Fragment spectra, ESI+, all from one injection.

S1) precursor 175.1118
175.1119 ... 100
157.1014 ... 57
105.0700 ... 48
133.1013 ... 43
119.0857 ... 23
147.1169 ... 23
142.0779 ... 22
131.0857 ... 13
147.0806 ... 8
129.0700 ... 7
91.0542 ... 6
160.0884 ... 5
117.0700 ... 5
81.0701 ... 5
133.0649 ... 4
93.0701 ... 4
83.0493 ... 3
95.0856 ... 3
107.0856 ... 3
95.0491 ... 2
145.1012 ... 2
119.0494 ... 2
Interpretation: The ion is C12H15O+. Elutes at 6.6 min.
Peaks: 81.0701 C6H9+ (loss of C6H6O); 83.0493 C5H7O+ (loss of C7H8); 91.0542 C7H7+ (loss of C5H8O); 93.0701 C7H9+ (loss of C5H6O); 95.0491 C6H7O+ (loss of C6H8); 95.0856 C7H11+ (loss of C5H4O); 105.0700 C8H9+ (loss of C4H6O); 107.0856 C8H11+ (loss of C4H4O); 117.0700 C9H9+ (loss of C3H6O); 119.0494 C8H7O+ (loss of C4H8); 119.0857 C9H11+ (loss of C3H4O); 129.0700 C10H9+ (loss of C2H6O); 131.0857 C10H11+ (loss of C2H4O); 133.0649 C9H9O+ (loss of C3H6); 142.0779 C11H10+•; 145.1012 C11H13+ (loss of CH2O); 147.0806 C10H11O+ (loss of C2H4); 147.1169 C11H15+ (loss of CO); 157.1014 C12H13+ (loss of H2O); 175.1119 C12H15O+ precursor

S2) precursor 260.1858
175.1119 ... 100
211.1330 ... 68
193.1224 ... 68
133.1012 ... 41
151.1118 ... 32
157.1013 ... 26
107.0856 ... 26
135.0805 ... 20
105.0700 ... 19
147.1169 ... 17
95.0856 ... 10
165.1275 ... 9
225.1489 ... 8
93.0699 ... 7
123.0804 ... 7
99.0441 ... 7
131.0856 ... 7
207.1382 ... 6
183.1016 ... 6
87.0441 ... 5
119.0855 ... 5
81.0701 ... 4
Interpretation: The ion is C13H26NO4+. Elutes at 6.6 min.
Peaks: 87.0441 C4H7O2+; 93.0699 C7H9+; 95.0856 C7H11+; 99.0441 C5H7O2+; 105.0700 C8H9+; 107.0856 C8H11+; 119.0855 C9H11+; 131.0856 C10H11+; 135.0805 C9H11O+; 147.1169 C11H15+; 151.1118 C10H15O+; 157.1013 C12H13+; 165.1275 C11H17O+ (loss of C2H9NO3); 175.1119 C12H15O+ (loss of CH11NO3); 183.1016 C10H15O3+ (loss of C3H11NO); 193.1224 C12H17O2+ (loss of CH9NO2); 207.1382 C13H19O2+ (loss of 2 H2O + NH3); 211.1330 C12H19O3+ (loss of CH7NO); 225.1489 C13H21O3+ (loss of H2O + NH3)

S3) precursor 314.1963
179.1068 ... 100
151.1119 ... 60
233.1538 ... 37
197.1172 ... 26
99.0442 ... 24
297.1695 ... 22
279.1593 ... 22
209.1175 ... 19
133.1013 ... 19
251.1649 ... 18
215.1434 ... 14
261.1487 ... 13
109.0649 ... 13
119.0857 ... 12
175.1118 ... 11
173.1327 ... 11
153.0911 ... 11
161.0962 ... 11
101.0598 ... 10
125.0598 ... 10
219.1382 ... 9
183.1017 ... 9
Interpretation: The ion is C16H28NO5+. Elutes at 6.6 min.
Peaks: 99.0442 C5H7O2+; 101.0598 C5H9O2+; 109.0649 C7H9O+; 119.0857 C9H11+; 125.0598 C7H9O2+; 151.1119 C10H15O+; 153.0911 C9H13O2+; 161.0962 C11H13O+; 173.1327 C13H17+; 179.1068 C11H15O2+; 183.1017 C10H15O3+; 197.1172 C11H17O3+; 209.1175 C12H17O3+; 215.1434 C15H19O+ (loss of CH9NO4); 219.1382 C14H19O2+ (loss of C2H9NO3); 233.1538 C15H21O2+ (loss of CH7NO3); 251.1649 C15H23O3+ (loss of CH5NO2); 261.1487 C16H21O3+ (loss of 2 H2O + NH3); 279.1593 C16H23O4+ (loss of H2O + NH3); 297.1695 C16H25O5+ (loss of NH3)

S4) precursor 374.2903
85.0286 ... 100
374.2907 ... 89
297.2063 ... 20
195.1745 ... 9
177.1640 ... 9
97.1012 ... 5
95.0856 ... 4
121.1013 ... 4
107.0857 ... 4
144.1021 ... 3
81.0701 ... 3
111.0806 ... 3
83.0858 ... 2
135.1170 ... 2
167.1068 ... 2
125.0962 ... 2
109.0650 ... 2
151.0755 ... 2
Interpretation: Lipid: CAR 13:0;O (C20H39NO5, [M+H]+). Elutes at 6.7 min.
Peaks: 85.0286 C4H5O2+; 95.0856 C7H11+; 97.1012 C7H13+; 177.1640 C13H21+; 195.1745 C13H23O+; 297.2063 C17H29O4+ (loss of C3H11NO); 374.2907 C20H40NO5+ precursor

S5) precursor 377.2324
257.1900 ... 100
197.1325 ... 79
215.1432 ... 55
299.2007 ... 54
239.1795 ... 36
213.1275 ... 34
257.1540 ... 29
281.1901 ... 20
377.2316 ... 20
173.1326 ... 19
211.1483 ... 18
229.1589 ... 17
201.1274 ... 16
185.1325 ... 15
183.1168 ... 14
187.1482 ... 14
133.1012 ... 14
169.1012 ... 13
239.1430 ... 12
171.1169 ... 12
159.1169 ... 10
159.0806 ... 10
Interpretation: The ion is C22H33O5+. Elutes at 6.7 min.
Peaks: 159.0806 C11H11O+; 159.1169 C12H15+; 169.1012 C13H13+; 171.1169 C13H15+; 173.1326 C13H17+; 183.1168 C14H15+; 185.1325 C14H17+; 187.1482 C14H19+; 197.1325 C15H17+; 201.1274 C14H17O+; 211.1483 C16H19+; 213.1275 C15H17O+; 215.1432 C15H19O+; 229.1589 C16H21O+; 239.1795 C18H23+; 257.1540 C17H21O2+; 257.1900 C18H25O+; 281.1901 C20H25O+ (loss of C2H8O4); 299.2007 C20H27O2+ (loss of C2H6O3); 377.2316 C22H33O5+ precursor

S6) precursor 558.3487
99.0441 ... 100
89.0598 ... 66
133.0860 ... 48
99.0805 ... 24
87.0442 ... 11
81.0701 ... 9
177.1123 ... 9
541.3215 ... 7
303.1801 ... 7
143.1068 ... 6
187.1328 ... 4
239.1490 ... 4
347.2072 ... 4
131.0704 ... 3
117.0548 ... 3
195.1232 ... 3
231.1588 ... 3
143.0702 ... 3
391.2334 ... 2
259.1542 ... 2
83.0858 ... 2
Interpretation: C25H52NO12+; most likely C25H48O12 as [M+NH4]+. No structure assigned. Elutes at 6.7 min.
Peaks: 81.0701 C6H9+; 87.0442 C4H7O2+; 89.0598 C4H9O2+; 99.0441 C5H7O2+; 99.0805 C6H11O+; 143.1068 C8H15O2+; 177.1123 C8H17O4+; 187.1328 C10H19O3+; 239.1490 C10H23O6+; 303.1801 C15H27O6+; 541.3215 C25H49O12+ (loss of NH3)

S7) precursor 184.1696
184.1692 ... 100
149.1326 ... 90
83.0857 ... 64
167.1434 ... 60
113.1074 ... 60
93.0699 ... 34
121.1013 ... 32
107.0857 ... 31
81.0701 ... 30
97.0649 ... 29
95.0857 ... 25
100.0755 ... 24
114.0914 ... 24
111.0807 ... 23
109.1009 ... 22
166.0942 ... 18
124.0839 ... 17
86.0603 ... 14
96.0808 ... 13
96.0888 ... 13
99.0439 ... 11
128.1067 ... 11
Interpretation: The ion is C11H22NO+. Elutes at 6.7 min.
Peaks: 81.0701 C6H9+; 83.0857 C6H11+; 86.0603 C4H8NO+ (loss of C7H14); 93.0699 C7H9+ (loss of C4H13NO); 95.0857 C7H11+ (loss of C4H11NO); 96.0808 C6H10N+ (loss of C5H12O); 97.0649 C6H9O+ (loss of C5H13N); 100.0755 C5H10NO+ (loss of C6H12); 107.0857 C8H11+ (loss of C3H11NO); 109.1009 C8H13+ (loss of C3H9NO); 111.0807 C7H11O+ (loss of C4H11N); 114.0914 C6H12NO+ (loss of C5H10); 128.1067 C7H14NO+ (loss of C4H8); 149.1326 C11H17+ (loss of H2O + NH3); 167.1434 C11H19O+ (loss of NH3); 184.1692 C11H22NO+ precursor
Ranked candidates for C11H23NO2 [M+H-H2O]+: 3-hydroxyundecanamide, CCCCCCCCC(O)CC(N)=O (0.05); something else (0.95)

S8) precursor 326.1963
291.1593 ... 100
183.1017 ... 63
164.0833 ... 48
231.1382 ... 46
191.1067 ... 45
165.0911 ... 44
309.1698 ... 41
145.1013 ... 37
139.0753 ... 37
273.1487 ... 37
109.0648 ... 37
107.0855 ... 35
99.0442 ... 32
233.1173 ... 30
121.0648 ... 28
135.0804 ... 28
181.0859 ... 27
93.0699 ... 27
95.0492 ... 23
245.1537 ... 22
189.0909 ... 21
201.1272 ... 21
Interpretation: C17H28NO5+; most likely C17H24O5 as [M+NH4]+. No structure assigned. Elutes at 6.7 min.
Peaks: 93.0699 C7H9+; 95.0492 C6H7O+; 99.0442 C5H7O2+; 107.0855 C8H11+; 109.0648 C7H9O+; 121.0648 C8H9O+; 135.0804 C9H11O+; 139.0753 C8H11O2+; 145.1013 C11H13+; 164.0833 C10H12O2+•; 165.0911 C10H13O2+; 181.0859 C10H13O3+; 183.1017 C10H15O3+; 191.1067 C12H15O2+; 201.1272 C14H17O+; 231.1382 C15H19O2+ (loss of C2H9NO3); 233.1173 C14H17O3+ (loss of C3H11NO2); 245.1537 C16H21O2+ (loss of CH7NO3); 273.1487 C17H21O3+ (loss of 2 H2O + NH3); 291.1593 C17H23O4+ (loss of H2O + NH3); 309.1698 C17H25O5+ (loss of NH3)

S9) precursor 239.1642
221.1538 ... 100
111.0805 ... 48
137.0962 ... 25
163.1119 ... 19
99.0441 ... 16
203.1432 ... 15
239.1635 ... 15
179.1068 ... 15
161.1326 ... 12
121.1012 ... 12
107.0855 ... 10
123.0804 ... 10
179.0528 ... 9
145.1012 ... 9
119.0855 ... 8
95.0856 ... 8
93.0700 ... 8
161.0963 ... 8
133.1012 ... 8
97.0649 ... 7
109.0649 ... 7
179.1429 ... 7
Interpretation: C14H23O3+; most likely C14H22O3 as [M+H]+. No structure assigned. Elutes at 6.7 min.
Peaks: 93.0700 C7H9+; 95.0856 C7H11+; 97.0649 C6H9O+; 99.0441 C5H7O2+; 107.0855 C8H11+; 109.0649 C7H9O+; 111.0805 C7H11O+; 119.0855 C9H11+; 137.0962 C9H13O+; 145.1012 C11H13+ (loss of C3H10O3); 161.0963 C11H13O+ (loss of C3H10O2); 161.1326 C12H17+ (loss of C2H6O3); 163.1119 C11H15O+ (loss of C3H8O2); 179.1068 C11H15O2+ (loss of C3H8O); 179.1429 C12H19O+ (loss of C2H4O2); 203.1432 C14H19O+ (loss of 2 H2O); 221.1538 C14H21O2+ (loss of H2O); 239.1635 C14H23O3+ precursor

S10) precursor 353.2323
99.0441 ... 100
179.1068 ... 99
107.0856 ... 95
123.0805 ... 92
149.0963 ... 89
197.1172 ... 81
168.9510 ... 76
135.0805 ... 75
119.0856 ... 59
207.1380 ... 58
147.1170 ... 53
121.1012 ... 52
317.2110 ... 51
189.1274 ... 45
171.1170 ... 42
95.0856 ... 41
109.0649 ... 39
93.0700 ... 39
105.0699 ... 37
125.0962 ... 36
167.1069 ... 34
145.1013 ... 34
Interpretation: The ion is C20H33O5+. Elutes at 6.7 min.
Peaks: 93.0700 C7H9+; 95.0856 C7H11+; 99.0441 C5H7O2+; 105.0699 C8H9+; 107.0856 C8H11+; 109.0649 C7H9O+; 119.0856 C9H11+; 125.0962 C8H13O+; 135.0805 C9H11O+; 145.1013 C11H13+; 147.1170 C11H15+; 167.1069 C10H15O2+; 171.1170 C13H15+; 179.1068 C11H15O2+; 189.1274 C13H17O+; 197.1172 C11H17O3+; 207.1380 C13H19O2+; 317.2110 C20H29O3+ (loss of 2 H2O)

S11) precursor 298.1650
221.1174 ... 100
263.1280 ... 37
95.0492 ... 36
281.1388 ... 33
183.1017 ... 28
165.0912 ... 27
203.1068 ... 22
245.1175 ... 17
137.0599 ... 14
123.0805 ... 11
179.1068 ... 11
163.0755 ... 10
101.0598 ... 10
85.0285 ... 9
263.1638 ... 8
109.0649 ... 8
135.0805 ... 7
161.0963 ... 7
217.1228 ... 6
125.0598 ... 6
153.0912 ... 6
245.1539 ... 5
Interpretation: C15H24NO5+; most likely C15H20O5 as [M+NH4]+. No structure assigned. Elutes at 6.8 min.
Peaks: 85.0285 C4H5O2+; 95.0492 C6H7O+; 101.0598 C5H9O2+; 109.0649 C7H9O+; 125.0598 C7H9O2+; 135.0805 C9H11O+; 137.0599 C8H9O2+; 153.0912 C9H13O2+; 161.0963 C11H13O+; 163.0755 C10H11O2+; 165.0912 C10H13O2+; 179.1068 C11H15O2+; 183.1017 C10H15O3+; 203.1068 C13H15O2+ (loss of C2H9NO3); 217.1228 C14H17O2+ (loss of CH7NO3); 221.1174 C13H17O3+ (loss of C2H7NO2); 245.1175 C15H17O3+ (loss of 2 H2O + NH3); 263.1280 C15H19O4+ (loss of H2O + NH3); 281.1388 C15H21O5+ (loss of NH3)

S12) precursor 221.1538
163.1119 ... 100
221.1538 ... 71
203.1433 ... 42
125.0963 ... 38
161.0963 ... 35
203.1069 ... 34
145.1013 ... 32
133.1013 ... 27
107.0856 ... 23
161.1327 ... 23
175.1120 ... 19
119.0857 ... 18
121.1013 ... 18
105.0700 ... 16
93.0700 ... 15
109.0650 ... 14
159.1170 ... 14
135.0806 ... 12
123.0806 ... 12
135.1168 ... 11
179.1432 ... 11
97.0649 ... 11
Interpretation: The ion is C14H21O2+. May be an in-source fragment of S9. Elutes at 6.8 min.
Peaks: 93.0700 C7H9+; 97.0649 C6H9O+; 105.0700 C8H9+; 107.0856 C8H11+; 109.0650 C7H9O+; 119.0857 C9H11+; 125.0963 C8H13O+ (loss of C6H8O); 135.0806 C9H11O+ (loss of C5H10O); 135.1168 C10H15+ (loss of C4H6O2); 145.1013 C11H13+ (loss of C3H8O2); 159.1170 C12H15+ (loss of C2H6O2); 161.0963 C11H13O+ (loss of C3H8O); 161.1327 C12H17+ (loss of C2H4O2); 163.1119 C11H15O+ (loss of C3H6O); 175.1120 C12H15O+ (loss of C2H6O); 179.1432 C12H19O+ (loss of C2H2O); 203.1433 C14H19O+ (loss of H2O); 221.1538 C14H21O2+ precursor

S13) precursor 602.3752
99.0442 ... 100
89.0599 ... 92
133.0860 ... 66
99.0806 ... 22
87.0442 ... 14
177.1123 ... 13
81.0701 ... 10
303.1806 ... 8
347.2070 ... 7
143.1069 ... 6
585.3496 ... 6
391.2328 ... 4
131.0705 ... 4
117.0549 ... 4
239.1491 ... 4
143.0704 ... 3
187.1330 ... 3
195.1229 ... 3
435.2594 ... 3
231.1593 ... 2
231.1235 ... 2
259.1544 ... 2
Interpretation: C27H56NO13+; most likely C27H52O13 as [M+NH4]+. No structure assigned. Elutes at 6.8 min.
Peaks: 81.0701 C6H9+; 87.0442 C4H7O2+; 89.0599 C4H9O2+; 99.0442 C5H7O2+; 99.0806 C6H11O+; 117.0549 C5H9O3+; 131.0705 C6H11O3+; 143.1069 C8H15O2+; 177.1123 C8H17O4+; 303.1806 C15H27O6+; 585.3496 C27H53O13+ (loss of NH3)

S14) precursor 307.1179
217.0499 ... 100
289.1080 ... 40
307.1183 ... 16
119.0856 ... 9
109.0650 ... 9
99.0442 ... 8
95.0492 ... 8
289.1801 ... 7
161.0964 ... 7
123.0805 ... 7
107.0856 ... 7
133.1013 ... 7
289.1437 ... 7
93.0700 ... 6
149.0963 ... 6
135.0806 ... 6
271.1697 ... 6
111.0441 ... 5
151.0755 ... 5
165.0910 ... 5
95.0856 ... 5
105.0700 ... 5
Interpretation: The ion is C16H19O6+. Elutes at 6.8 min.
Peaks: 93.0700 C7H9+; 95.0492 C6H7O+; 95.0856 C7H11+; 99.0442 C5H7O2+; 105.0700 C8H9+; 107.0856 C8H11+; 109.0650 C7H9O+; 111.0441 C6H7O2+; 119.0856 C9H11+; 135.0806 C9H11O+; 151.0755 C9H11O2+; 161.0964 C11H13O+; 165.0910 C10H13O2+; 217.0499 C12H9O4+ (loss of C4H10O2); 289.1080 C16H17O5+ (loss of H2O); 307.1183 C16H19O6+ precursor

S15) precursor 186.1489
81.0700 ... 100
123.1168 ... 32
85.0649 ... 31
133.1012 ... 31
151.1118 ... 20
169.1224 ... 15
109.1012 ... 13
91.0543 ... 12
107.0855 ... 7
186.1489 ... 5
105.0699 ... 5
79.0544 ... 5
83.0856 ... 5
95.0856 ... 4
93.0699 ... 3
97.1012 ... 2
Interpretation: The ion is C10H20NO2+. Elutes at 6.8 min.
Peaks: 79.0544 C6H7+; 81.0700 C6H9+; 83.0856 C6H11+; 85.0649 C5H9O+; 91.0543 C7H7+ (loss of C3H13NO2); 105.0699 C8H9+ (loss of C2H11NO2); 107.0855 C8H11+ (loss of C2H9NO2); 109.1012 C8H13+ (loss of C2H7NO2); 123.1168 C9H15+ (loss of CH5NO2); 151.1118 C10H15O+ (loss of H2O + NH3); 169.1224 C10H17O2+ (loss of NH3); 186.1489 C10H20NO2+ precursor

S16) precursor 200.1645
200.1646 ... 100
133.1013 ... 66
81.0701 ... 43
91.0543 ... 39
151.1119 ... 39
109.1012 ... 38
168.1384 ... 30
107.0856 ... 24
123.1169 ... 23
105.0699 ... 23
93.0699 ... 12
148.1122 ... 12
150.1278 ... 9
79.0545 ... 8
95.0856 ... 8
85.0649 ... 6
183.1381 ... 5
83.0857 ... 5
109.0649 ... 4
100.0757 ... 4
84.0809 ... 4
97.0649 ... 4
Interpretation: The ion is C11H22NO2+. Elutes at 6.8 min.
Peaks: 79.0545 C6H7+; 81.0701 C6H9+; 83.0857 C6H11+; 84.0809 C5H10N+; 85.0649 C5H9O+; 91.0543 C7H7+; 93.0699 C7H9+; 95.0856 C7H11+; 97.0649 C6H9O+; 100.0757 C5H10NO+; 105.0699 C8H9+ (loss of C3H13NO2); 107.0856 C8H11+ (loss of C3H11NO2); 109.0649 C7H9O+ (loss of C4H13NO); 109.1012 C8H13+ (loss of C3H9NO2); 123.1169 C9H15+ (loss of C2H7NO2); 148.1122 C10H14N+ (loss of CH8O2); 150.1278 C10H16N+ (loss of CH6O2); 151.1119 C10H15O+ (loss of CH7NO); 168.1384 C10H18NO+ (loss of CH4O); 183.1381 C11H19O2+ (loss of NH3); 200.1646 C11H22NO2+ precursor

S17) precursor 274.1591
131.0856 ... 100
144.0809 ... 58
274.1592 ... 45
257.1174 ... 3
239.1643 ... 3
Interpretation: C20H20N+; most likely C20H19N as [M+H]+. No structure assigned. Elutes at 6.9 min.
Peaks: 131.0856 C10H11+; 144.0809 C10H10N+; 274.1592 C20H20N+ precursor

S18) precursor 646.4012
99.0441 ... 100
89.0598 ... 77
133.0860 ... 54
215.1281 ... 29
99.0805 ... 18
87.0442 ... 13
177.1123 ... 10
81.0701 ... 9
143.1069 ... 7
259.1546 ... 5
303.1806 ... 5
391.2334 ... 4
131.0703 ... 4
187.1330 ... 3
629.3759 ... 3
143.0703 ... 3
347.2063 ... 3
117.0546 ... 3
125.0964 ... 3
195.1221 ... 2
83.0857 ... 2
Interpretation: C29H60NO14+; most likely C29H56O14 as [M+NH4]+. No structure assigned. Class: Carboxylic acids and derivatives. Elutes at 6.9 min.
Peaks: 81.0701 C6H9+; 87.0442 C4H7O2+; 89.0598 C4H9O2+; 99.0441 C5H7O2+; 99.0805 C6H11O+; 143.1069 C8H15O2+; 177.1123 C8H17O4+; 215.1281 C11H19O4+; 259.1546 C13H23O5+; 303.1806 C15H27O6+
Ranked candidates for C29H56O14 [M+NH4]+: C#CCOCCOCCOCCOCCOCCOCCOCCOCCOCCOCCOCCOCCOCCO (0.21); something else (0.79)

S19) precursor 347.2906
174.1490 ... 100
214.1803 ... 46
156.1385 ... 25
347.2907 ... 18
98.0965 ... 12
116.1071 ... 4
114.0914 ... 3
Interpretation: The ion is C18H39N2O4+. Elutes at 6.9 min.
Peaks: 98.0965 C6H12N+; 156.1385 C9H18NO+; 174.1490 C9H20NO2+; 214.1803 C12H24NO2+; 347.2907 C18H39N2O4+ precursor

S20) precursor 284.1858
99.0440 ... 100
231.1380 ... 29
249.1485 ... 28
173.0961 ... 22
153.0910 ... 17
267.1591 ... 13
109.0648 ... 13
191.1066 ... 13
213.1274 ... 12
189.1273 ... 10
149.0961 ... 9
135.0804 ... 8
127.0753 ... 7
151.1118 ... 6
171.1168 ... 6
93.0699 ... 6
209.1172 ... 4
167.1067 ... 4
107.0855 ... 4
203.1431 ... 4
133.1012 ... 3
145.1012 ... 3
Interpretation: C15H26NO4+; most likely C15H22O4 as [M+NH4]+. No structure assigned. Elutes at 6.9 min.
Peaks: 93.0699 C7H9+; 99.0440 C5H7O2+; 109.0648 C7H9O+; 127.0753 C7H11O2+; 135.0804 C9H11O+; 151.1118 C10H15O+; 153.0910 C9H13O2+; 167.1067 C10H15O2+; 171.1168 C13H15+; 173.0961 C12H13O+; 189.1273 C13H17O+ (loss of C2H9NO3); 191.1066 C12H15O2+ (loss of C3H11NO2); 209.1172 C12H17O3+ (loss of C3H9NO); 213.1274 C15H17O+ (loss of H9NO3); 231.1380 C15H19O2+ (loss of 2 H2O + NH3); 249.1485 C15H21O3+ (loss of H2O + NH3); 267.1591 C15H23O4+ (loss of NH3)

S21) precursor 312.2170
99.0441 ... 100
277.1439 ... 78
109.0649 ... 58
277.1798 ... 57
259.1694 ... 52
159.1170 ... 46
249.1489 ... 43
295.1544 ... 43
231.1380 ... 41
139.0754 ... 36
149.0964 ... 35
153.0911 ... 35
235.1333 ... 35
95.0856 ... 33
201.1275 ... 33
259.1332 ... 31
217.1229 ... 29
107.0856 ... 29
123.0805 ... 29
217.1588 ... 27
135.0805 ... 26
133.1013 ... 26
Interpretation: C17H30NO4+; most likely C17H26O4 as [M+NH4]+. No structure assigned. Elutes at 7.0 min.
Peaks: 95.0856 C7H11+; 99.0441 C5H7O2+; 107.0856 C8H11+; 109.0649 C7H9O+; 135.0805 C9H11O+; 139.0754 C8H11O2+; 153.0911 C9H13O2+; 159.1170 C12H15+; 201.1275 C14H17O+; 217.1229 C14H17O2+ (loss of C3H13NO2); 217.1588 C15H21O+ (loss of C2H9NO3); 231.1380 C15H19O2+ (loss of C2H11NO2); 235.1333 C14H19O3+ (loss of C3H11NO); 249.1489 C15H21O3+ (loss of C2H9NO); 259.1694 C17H23O2+ (loss of 2 H2O + NH3); 277.1798 C17H25O3+ (loss of H2O + NH3)

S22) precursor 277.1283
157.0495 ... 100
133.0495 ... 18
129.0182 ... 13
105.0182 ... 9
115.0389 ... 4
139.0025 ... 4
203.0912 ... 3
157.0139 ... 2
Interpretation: [M+H]+, C12H20O7, CCOC(=O)CC(O)(CC(=O)OCC)C(=O)OCC, Triethyl citrate [level 2]. Belongs to Organic acids and derivatives > Carboxylic acids and derivatives. Elutes at 7.0 min.
Peaks: 105.0182 C3H5O4+; 115.0389 C5H7O3+; 129.0182 C5H5O4+; 133.0495 C5H9O4+; 157.0495 C7H9O4+; 203.0912 C9H15O5+ (loss of C3H6O2)

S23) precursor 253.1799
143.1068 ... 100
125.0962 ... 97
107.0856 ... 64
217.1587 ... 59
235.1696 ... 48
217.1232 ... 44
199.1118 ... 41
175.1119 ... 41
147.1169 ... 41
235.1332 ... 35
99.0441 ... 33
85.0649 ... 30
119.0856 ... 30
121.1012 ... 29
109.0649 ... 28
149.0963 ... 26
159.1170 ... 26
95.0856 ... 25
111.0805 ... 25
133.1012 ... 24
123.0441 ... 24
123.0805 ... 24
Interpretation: The ion is C15H25O3+. Elutes at 7.0 min.
Peaks: 85.0649 C5H9O+; 95.0856 C7H11+; 99.0441 C5H7O2+; 107.0856 C8H11+; 109.0649 C7H9O+; 111.0805 C7H11O+; 119.0856 C9H11+; 123.0441 C7H7O2+; 125.0962 C8H13O+; 143.1068 C8H15O2+; 147.1169 C11H15+; 159.1170 C12H15+ (loss of C3H10O3); 175.1119 C12H15O+ (loss of C3H10O2); 217.1587 C15H21O+ (loss of 2 H2O); 235.1696 C15H23O2+ (loss of H2O)

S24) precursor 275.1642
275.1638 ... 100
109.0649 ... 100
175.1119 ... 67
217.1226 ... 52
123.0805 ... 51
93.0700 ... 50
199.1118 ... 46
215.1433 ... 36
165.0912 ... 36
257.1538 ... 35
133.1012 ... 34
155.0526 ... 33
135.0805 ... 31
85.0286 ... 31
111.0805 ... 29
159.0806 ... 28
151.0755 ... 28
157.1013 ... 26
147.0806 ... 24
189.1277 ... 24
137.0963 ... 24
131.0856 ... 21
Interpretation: The ion is C17H23O3+. Elutes at 7.0 min.
Peaks: 85.0286 C4H5O2+; 93.0700 C7H9+; 109.0649 C7H9O+; 111.0805 C7H11O+; 131.0856 C10H11+; 135.0805 C9H11O+; 137.0963 C9H13O+; 147.0806 C10H11O+; 151.0755 C9H11O2+; 157.1013 C12H13+; 159.0806 C11H11O+; 165.0912 C10H13O2+; 175.1119 C12H15O+; 189.1277 C13H17O+ (loss of C4H6O2); 199.1118 C14H15O+ (loss of C3H8O2); 215.1433 C15H19O+ (loss of C2H4O2); 217.1226 C14H17O2+ (loss of C3H6O); 257.1538 C17H21O2+ (loss of H2O); 275.1638 C17H23O3+ precursor

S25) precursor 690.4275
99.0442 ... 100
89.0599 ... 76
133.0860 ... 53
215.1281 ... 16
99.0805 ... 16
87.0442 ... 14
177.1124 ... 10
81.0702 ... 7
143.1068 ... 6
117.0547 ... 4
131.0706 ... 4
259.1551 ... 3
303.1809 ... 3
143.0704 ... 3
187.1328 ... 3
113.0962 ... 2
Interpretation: C31H64NO15+; most likely C31H60O15 as [M+NH4]+. No structure assigned. Class: Organooxygen compounds. Elutes at 7.0 min.
Peaks: 81.0702 C6H9+; 87.0442 C4H7O2+; 89.0599 C4H9O2+; 99.0442 C5H7O2+; 99.0805 C6H11O+; 143.1068 C8H15O2+; 177.1124 C8H17O4+; 215.1281 C11H19O4+
Ranked candidates for C31H60O15 [M+NH4]+: C#CCOCCOCCOCCOCCOCCOCCOCCOCCOCCOCCOCCOCCOCCOCCO (0.19); C=CC(=O)OCCOCCOCCOCCOCCOCCOCCOCCOCCOCCOCCOCCOCCOCC (0.06); something else (0.75)

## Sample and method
Source given for the study: environmental samples
MS platform: Q Exactive
Study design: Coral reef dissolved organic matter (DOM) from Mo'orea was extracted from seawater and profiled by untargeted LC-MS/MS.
Method: Q Exactive LC-MS/MS, PPL extract
Setting: coral reef, Mo'orea
Material: seawater DOM (PPL extract)
Dataset: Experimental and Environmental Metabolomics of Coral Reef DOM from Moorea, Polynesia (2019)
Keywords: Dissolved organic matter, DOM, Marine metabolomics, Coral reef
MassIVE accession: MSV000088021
